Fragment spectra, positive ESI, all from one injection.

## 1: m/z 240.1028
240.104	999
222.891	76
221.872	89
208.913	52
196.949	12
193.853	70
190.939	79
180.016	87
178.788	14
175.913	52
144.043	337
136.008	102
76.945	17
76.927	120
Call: Unassigned. tR 241 s.

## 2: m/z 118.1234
118.122	333	C6H16NO+ precursor
101.120	171
100.111	62	C6H14N+ (loss of H2O)
90.905	37
86.097	999	C5H12N+ (loss of CH4O)
85.964	101
84.958	109
68.981	56
59.072	144
58.064	159	C3H8N+ (loss of C3H8O)
55.936	33
Call: Composition C6H16NO+; not identified further. (p = 1.00). tR 151 s.
Chance of each structure for C6H15NO [M+H]+: 10% N,N-diethylethanamine oxide, CC[N+]([O-])(CC)CC; 90% other

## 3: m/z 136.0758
136.075	276	C8H10NO+ precursor
119.049	356	C8H7O+ (loss of NH3)
118.920	88
109.061	44
107.049	63	C7H7O+ (loss of CH3N)
91.055	999	C7H7+ (loss of CH3NO)
88.000	64
60.939	65
Call: Composition C8H10NO+; not identified further. Possibly formed in the source. (p = 1.00). tR 170 s.

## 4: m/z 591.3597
219.121	35
199.126	35
177.112	84	C8H17O4+
159.115	31
149.098	37
141.070	40	C11H9+
133.086	523	C6H13O3+
123.079	34
123.063	38
121.104	36
91.055	47	C7H7+
89.060	999	C4H9O2+
87.044	181	C4H7O2+
83.050	116	C5H7O+
71.049	50	C4H7O+
55.017	35
Call: Best structure, with high confidence: HO-PEG13-OH, OCCOCCOCCOCCOCCOCCOCCOCCOCCOCCOCCOCCOCCO (C26H54O14, [M+H]+). Likely class: Organooxygen compounds. (p = 0.91). tR 561 s.
Chance of each structure for C26H54O14 [M+H]+: 91% HO-PEG13-OH, OCCOCCOCCOCCOCCOCCOCCOCCOCCOCCOCCOCCOCCO; 9% other

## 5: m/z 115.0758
97.066	179	C6H9O+ (loss of H2O)
84.978	32
73.065	195	C4H9O+ (loss of C2H2O)
69.070	999	C5H9+ (loss of CH2O2)
68.982	52
58.954	35
Call: C6H11O2+; most likely C6H10O2 as [M+H]+. No structure assigned. (p = 0.94). tR 363 s.
Chance of each structure for C6H10O2 [M+H]+: 38% Caprolactone, O=C1CCCCCO1; 7% 5-Hexanolide, CC1CCCC(=O)O1; 5% Gamma-Caprolactone, CCC1CCC(=O)O1; 50% other

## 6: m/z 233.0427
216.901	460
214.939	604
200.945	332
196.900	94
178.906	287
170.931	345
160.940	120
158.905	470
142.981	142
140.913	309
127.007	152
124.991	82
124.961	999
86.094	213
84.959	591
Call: Not annotated. tR 520 s.

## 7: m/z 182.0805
165.054	216	C9H9O3+ (loss of NH3)
147.045	194	C9H7O2+ (loss of H2O + NH3)
136.931	53
136.076	999	C8H10NO+ (loss of CH2O2)
123.044	441	C7H7O2+ (loss of C2H5NO)
119.049	260	C8H7O+ (loss of CH5NO2)
103.053	31	C8H7+ (loss of CH5NO3)
91.053	72	C7H7+ (loss of C2H5NO3)
88.020	32
77.037	59
Call: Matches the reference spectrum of Tyrosine. Formula C9H11NO3, ion [M+H]+, structure NC(Cc1ccc(O)cc1)C(=O)O. Belongs to Carboxylic acids and derivatives. tR 169 s.

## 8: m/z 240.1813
194.921	106
176.892	41
166.960	67
165.837	45
147.101	110	C7H15O3+ (loss of C3H11NO2)
103.075	736	C5H11O2+
89.056	78
59.049	999	C3H7O+
Call: Best structure, with high confidence: Tetraglyme, COCCOCCOCCOCCOC (C10H22O5, [M+NH4]+). Likely class: Organooxygen compounds. (p = 0.96). tR 463 s.
Chance of each structure for C10H22O5 [M+NH4]+: 96% Tetraglyme, COCCOCCOCCOCCOC; 4% other

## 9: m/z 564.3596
564.362	45	C24H54NO13+ precursor
547.338	128	C24H51O13+ (loss of NH3)
503.313	30
498.231	38
495.263	44
371.223	40
309.194	51
237.145	33
221.136	57
194.111	76
193.120	77
193.108	83
189.125	43
186.088	41
177.113	237	C8H17O4+
175.095	87
159.081	47
135.075	30
133.087	734	C6H13O3+
131.070	58	C6H11O3+
127.040	42
117.088	40
117.063	41
89.060	999	C4H9O2+
87.044	68	C4H7O2+
Call: Level 3: C24H50O13 | [M+NH4]+ | dodecaethylene glycol or isomer | OCCOCCOCCOCCOCCOCCOCCOCCOCCOCCOCCOCCO. Belongs to Organooxygen compounds. tR 544 s.

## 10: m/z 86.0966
86.096	999	C5H12N+ precursor
69.071	940	C5H9+ (loss of NH3)
67.053	29
58.065	85	C3H8N+ (loss of C2H4)
57.058	586
56.049	76	C3H6N+ (loss of C2H6)
Call: C5H12N+; most likely C5H11N as [M+H]+. No structure assigned. (p = 0.82). tR 166 s.

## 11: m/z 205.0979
188.072	752	C11H10NO2+ (loss of NH3)
172.988	41
170.059	70	C11H8NO+ (loss of H2O + NH3)
168.990	44
160.078	37
159.091	88	C10H11N2+ (loss of CH2O2)
154.976	104
152.995	32
147.062	36
146.061	999	C9H8NO+ (loss of C2H5NO)
144.081	109	C10H10N+ (loss of CH3NO2)
142.063	42
132.082	148
130.065	53	C9H8N+ (loss of C2H5NO2)
127.052	52
124.965	30
118.065	79	C8H8N+ (loss of C3H5NO2)
74.022	44
Call: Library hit: Tryptophan; C11H12N2O2; [M+H]+; NC(Cc1c[nH]c2ccccc12)C(=O)O. The isomer O=C(O)CNCc1c[nH]c2ccccc12 fits about as well. (Organoheterocyclic compounds > Indoles and derivatives). tR 330 s.

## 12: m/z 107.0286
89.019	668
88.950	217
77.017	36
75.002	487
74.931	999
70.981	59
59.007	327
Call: Unknown. tR 408 s.

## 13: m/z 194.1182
194.117	999	C11H16NO2+ precursor
170.913	78
148.921	35
136.928	68
135.834	21
135.044	703	C8H7O2+ (loss of C3H9N)
120.951	41
111.043	59
107.049	65	C7H7O+ (loss of C4H9NO)
99.975	67
89.961	78
84.960	238
83.957	62
80.945	55
68.984	97
58.065	400	C3H8N+
Call: Composition C11H16NO2+; not identified further. (p = 1.00). tR 219 s.
Chance of each structure for C11H16NO2 [M]+: 52% (4-carboxyphenyl)methyl-trimethylazanium, C[N+](C)(C)Cc1ccc(C(=O)O)cc1; 5% (3-carboxyphenyl)methyl-trimethylazanium, C[N+](C)(C)Cc1cccc(C(=O)O)c1; 43% other

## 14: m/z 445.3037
427.293	124	C21H39N4O5+ (loss of H2O)
427.026	64
413.090	49
390.836	55
381.063	47
351.894	32
332.221	40
319.307	94
314.210	193
305.096	36
300.943	52
296.201	39
233.150	999	C10H21N2O4+
213.161	489	C11H21N2O2+
201.124	105	C9H17N2O3+
187.140	110
185.166	746	C10H21N2O+
183.102	46	C10H15O3+
167.100	31
158.998	95
132.099	169
86.096	381	C5H12N+
74.059	214	C3H8NO+
72.080	78	C4H10N+
Call: C21H41N4O6+; most likely C21H40N4O6 as [M+H]+. No structure assigned. (p = 0.95). tR 569 s.

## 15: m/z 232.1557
232.156	227	C11H22NO4+ precursor
173.078	37
144.103	86	C7H14NO2+ (loss of C4H8O2)
85.028	999	C4H5O2+
60.081	167	C3H10N+
Call: Composition C11H22NO4+; not identified further. (p = 1.00). tR 247 s.

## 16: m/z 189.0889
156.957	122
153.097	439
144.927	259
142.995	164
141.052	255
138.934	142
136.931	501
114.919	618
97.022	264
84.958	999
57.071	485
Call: No confident match or formula. tR 553 s.

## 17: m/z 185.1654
185.165	999	C10H21N2O+ precursor
167.959	35
167.057	47
166.996	82
166.955	114
157.172	27
154.978	24
152.905	32
148.957	72
138.963	138
136.986	55
123.117	776	C9H15+ (loss of CH6N2O)
122.969	77
121.102	66	C9H13+ (loss of CH8N2O)
120.953	93
112.076	479	C6H10NO+ (loss of C4H11N)
95.048	51
94.064	103
92.945	27
88.949	37
84.081	44	C5H10N+
58.065	392	C3H8N+
57.072	76
56.965	24
Call: Composition C10H21N2O+; not identified further. (p = 1.00). tR 162 s.

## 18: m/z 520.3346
503.307	113	C22H47O12+ (loss of NH3)
454.194	43
438.877	47
438.040	34
309.190	56
177.112	212	C8H17O4+
133.086	816	C6H13O3+
91.075	42	C4H11O2+
90.062	33
89.060	999	C4H9O2+
87.043	153
83.051	43
73.027	31
69.032	55
Call: Best structure, with high confidence: undecaethylene glycol, OCCOCCOCCOCCOCCOCCOCCOCCOCCOCCOCCO (C22H46O12, [M+NH4]+). Likely class: Organooxygen compounds. (p = 0.93). tR 526 s.
Chance of each structure for C22H46O12 [M+NH4]+: 93% undecaethylene glycol, OCCOCCOCCOCCOCCOCCOCCOCCOCCOCCOCCO; 7% other

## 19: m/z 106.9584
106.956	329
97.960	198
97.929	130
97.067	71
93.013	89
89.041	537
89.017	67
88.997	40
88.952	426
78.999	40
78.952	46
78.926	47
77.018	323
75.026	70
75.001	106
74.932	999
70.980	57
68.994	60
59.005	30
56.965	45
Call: No annotation. tR 195 s.

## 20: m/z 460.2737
419.780	44
415.252	125	C18H39O10+ (loss of CH3NO)
402.301	42
398.140	95
389.147	41
371.226	36
360.788	43
359.305	67
353.872	60
324.802	57
323.084	75
304.126	135	C9H22NO10+
237.045	38
225.014	66
221.136	70
205.110	159
195.123	101	C8H19O5+
177.111	222	C8H17O4+
175.030	89
139.112	99	C9H15O+
133.087	691	C6H13O3+
89.061	999	C4H9O2+
87.043	51	C4H7O2+
73.066	56	C4H9O+
73.028	719	C3H5O2+
Call: C19H42NO11+; most likely C19H38O11 as [M+NH4]+. No structure assigned. Likely class: Carboxylic acids and derivatives. (p = 0.92). tR 524 s.
Chance of each structure for C19H38O11 [M+NH4]+: 21% O=COCCOCCOCCOCCOCCOCCOCCOCCOCCO (in silico); 79% other

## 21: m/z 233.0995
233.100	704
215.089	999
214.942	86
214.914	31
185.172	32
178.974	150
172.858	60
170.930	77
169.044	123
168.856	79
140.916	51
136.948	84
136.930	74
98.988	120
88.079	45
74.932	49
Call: No annotation. tR 242 s.

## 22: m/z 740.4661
740.469	81	C32H70NO17+ precursor
723.436	109	C32H67O17+ (loss of NH3)
636.311	93
566.294	87
478.795	89
468.278	81
397.240	109	C25H33O4+
221.155	84	C14H21O2+
203.106	86	C13H15O2+
177.112	525	C8H17O4+
175.112	130	C12H15O+
175.095	122
147.118	111	C11H15+
141.093	93
133.087	999	C6H13O3+
131.084	129
131.068	137
117.071	122	C9H9+
107.088	104
101.061	100	C5H9O2+
99.044	80	C5H7O2+
97.065	126	C6H9O+
89.060	743	C4H9O2+
87.042	102
83.050	161	C5H7O+
81.032	312
79.055	122	C6H7+
55.054	82	C4H7+
Call: Best structure, with high confidence: HO-PEG16-OH, OCCOCCOCCOCCOCCOCCOCCOCCOCCOCCOCCOCCOCCOCCOCCOCCO (C32H66O17, [M+NH4]+). (p = 0.92). tR 605 s.
Chance of each structure for C32H66O17 [M+NH4]+: 92% HO-PEG16-OH, OCCOCCOCCOCCOCCOCCOCCOCCOCCOCCOCCOCCOCCOCCOCCOCCO; 8% other

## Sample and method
Species: Mus musculus
MS platform: 6545 Q-TOF LC/MS
Study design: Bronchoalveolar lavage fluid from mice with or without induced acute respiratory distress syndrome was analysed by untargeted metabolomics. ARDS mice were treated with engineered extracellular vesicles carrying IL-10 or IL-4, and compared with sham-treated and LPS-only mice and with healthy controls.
Extract: chloroform-methanol-water (1:3:1)
Health: ARDS (acute respiratory distress syndrome)
Treatment: LPS, no vesicle treatment
Latitude and longitude as deposited: 40.00 N, 83.02 W
Material: bronchoalveolar lavage fluid
Data set: Untargeted metabolomics of mice BALF (treatment of ARDS with EVs)
